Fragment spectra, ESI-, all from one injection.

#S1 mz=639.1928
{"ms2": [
  {"mz": 59.0138, "intensity": 32.5, "ann": "C2H3O2-"},
  {"mz": 71.0138, "intensity": 15.6, "ann": "C3H3O2-"},
  {"mz": 75.0086, "intensity": 12.4, "ann": "C2H3O3-"},
  {"mz": 85.0293, "intensity": 14.0, "ann": "C4H5O2-"},
  {"mz": 89.0243, "intensity": 15.2, "ann": "C3H5O3-"},
  {"mz": 99.0085, "intensity": 8.6, "ann": "C4H3O3-"},
  {"mz": 101.0243, "intensity": 11.7, "ann": "C4H5O3-"},
  {"mz": 113.0245, "intensity": 52.8, "ann": "C5H5O3-"},
  {"mz": 123.0452, "intensity": 12.4, "ann": "C7H7O2-"},
  {"mz": 147.0450, "intensity": 8.6, "ann": "C9H7O2-"},
  {"mz": 164.0717, "intensity": 11.9},
  {"mz": 165.0554, "intensity": 15.5, "ann": "C9H9O3-"},
  {"mz": 167.0350, "intensity": 61.9, "ann": "C8H7O4-"},
  {"mz": 179.0349, "intensity": 12.2, "ann": "C9H7O4-"},
  {"mz": 197.0461, "intensity": 14.2, "ann": "C9H9O5-"},
  {"mz": 209.0455, "intensity": 100.0, "ann": "C10H9O5-"},
  {"mz": 221.0456, "intensity": 34.4, "ann": "C11H9O5-"},
  {"mz": 239.0564, "intensity": 61.9, "ann": "C11H11O6-"},
  {"mz": 251.0563, "intensity": 93.4, "ann": "C12H11O6-"},
  {"mz": 263.0543, "intensity": 9.0},
  {"mz": 281.0666, "intensity": 59.3, "ann": "C13H13O7-"},
  {"mz": 297.1190, "intensity": 8.7, "ann": "C11H21O9-"},
  {"mz": 311.0766, "intensity": 12.5},
  {"mz": 381.0966, "intensity": 10.8},
  {"mz": 399.1076, "intensity": 45.1},
  {"mz": 429.1195, "intensity": 28.5, "ann": "C22H21O9-"},
  {"mz": 501.1420, "intensity": 24.8, "ann": "C25H25O11-"},
  {"mz": 519.1523, "intensity": 62.5, "ann": "C25H27O12-"}
]}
Likely formula C29H36O16 ([M-H]-, ion C29H35O16-). (p = 0.99). CE 27.5.

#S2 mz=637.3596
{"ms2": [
  {"mz": 57.0345, "intensity": 1.2},
  {"mz": 59.0138, "intensity": 18.8, "ann": "C2H3O2-"},
  {"mz": 71.0137, "intensity": 10.1, "ann": "C3H3O2-"},
  {"mz": 85.0294, "intensity": 1.6},
  {"mz": 89.0244, "intensity": 10.8, "ann": "C3H5O3-"},
  {"mz": 101.0243, "intensity": 8.8, "ann": "C4H5O3-"},
  {"mz": 113.0242, "intensity": 5.6, "ann": "C5H5O3-"},
  {"mz": 119.0348, "intensity": 1.8},
  {"mz": 123.0814, "intensity": 1.2},
  {"mz": 231.0755, "intensity": 1.0},
  {"mz": 292.7440, "intensity": 0.9},
  {"mz": 329.2468, "intensity": 1.1},
  {"mz": 355.2627, "intensity": 1.8},
  {"mz": 395.2942, "intensity": 11.1},
  {"mz": 409.7520, "intensity": 0.8},
  {"mz": 439.2831, "intensity": 1.2},
  {"mz": 457.2964, "intensity": 58.8, "ann": "C28H41O5-"},
  {"mz": 549.2893, "intensity": 1.6},
  {"mz": 581.1134, "intensity": 1.0},
  {"mz": 592.3916, "intensity": 1.2},
  {"mz": 637.3601, "intensity": 100.0, "ann": "C34H53O11- precursor"}
]}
Likely formula C34H54O11 ([M-H]-, ion C34H53O11-). (p = 0.97). CE 27.5.

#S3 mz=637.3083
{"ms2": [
  {"mz": 57.0345, "intensity": 6.3, "ann": "C3H5O-"},
  {"mz": 59.0137, "intensity": 100.0, "ann": "C2H3O2-"},
  {"mz": 71.0137, "intensity": 8.3, "ann": "C3H3O2-"},
  {"mz": 72.9929, "intensity": 1.9},
  {"mz": 73.0293, "intensity": 6.3, "ann": "C3H5O2-"},
  {"mz": 83.0137, "intensity": 1.8},
  {"mz": 85.0294, "intensity": 4.6, "ann": "C4H5O2-"},
  {"mz": 98.9354, "intensity": 1.3},
  {"mz": 101.0241, "intensity": 9.9, "ann": "C4H5O3-"},
  {"mz": 113.0242, "intensity": 8.1, "ann": "C5H5O3-"},
  {"mz": 119.0505, "intensity": 1.3},
  {"mz": 125.0249, "intensity": 1.5},
  {"mz": 127.0038, "intensity": 1.7},
  {"mz": 151.0034, "intensity": 1.6},
  {"mz": 161.0467, "intensity": 2.6},
  {"mz": 175.0507, "intensity": 1.7},
  {"mz": 187.0975, "intensity": 56.2, "ann": "C9H15O4-"},
  {"mz": 227.1281, "intensity": 1.8},
  {"mz": 245.0919, "intensity": 3.2},
  {"mz": 245.1389, "intensity": 2.6},
  {"mz": 271.0630, "intensity": 1.6},
  {"mz": 470.1887, "intensity": 2.4},
  {"mz": 513.2678, "intensity": 1.5},
  {"mz": 535.2631, "intensity": 1.6},
  {"mz": 575.3113, "intensity": 7.1},
  {"mz": 577.2847, "intensity": 2.3},
  {"mz": 593.3190, "intensity": 84.1, "ann": "C28H49O13- loss of CO2"},
  {"mz": 600.3136, "intensity": 1.6}
]}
Likely formula C29H50O15 ([M-H]-, ion C29H49O15-). (p = 0.96). CE 27.5.

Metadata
Species named by the depositors: Selaginella moellendorffii
Mass spectrometer: Q Exactive
Data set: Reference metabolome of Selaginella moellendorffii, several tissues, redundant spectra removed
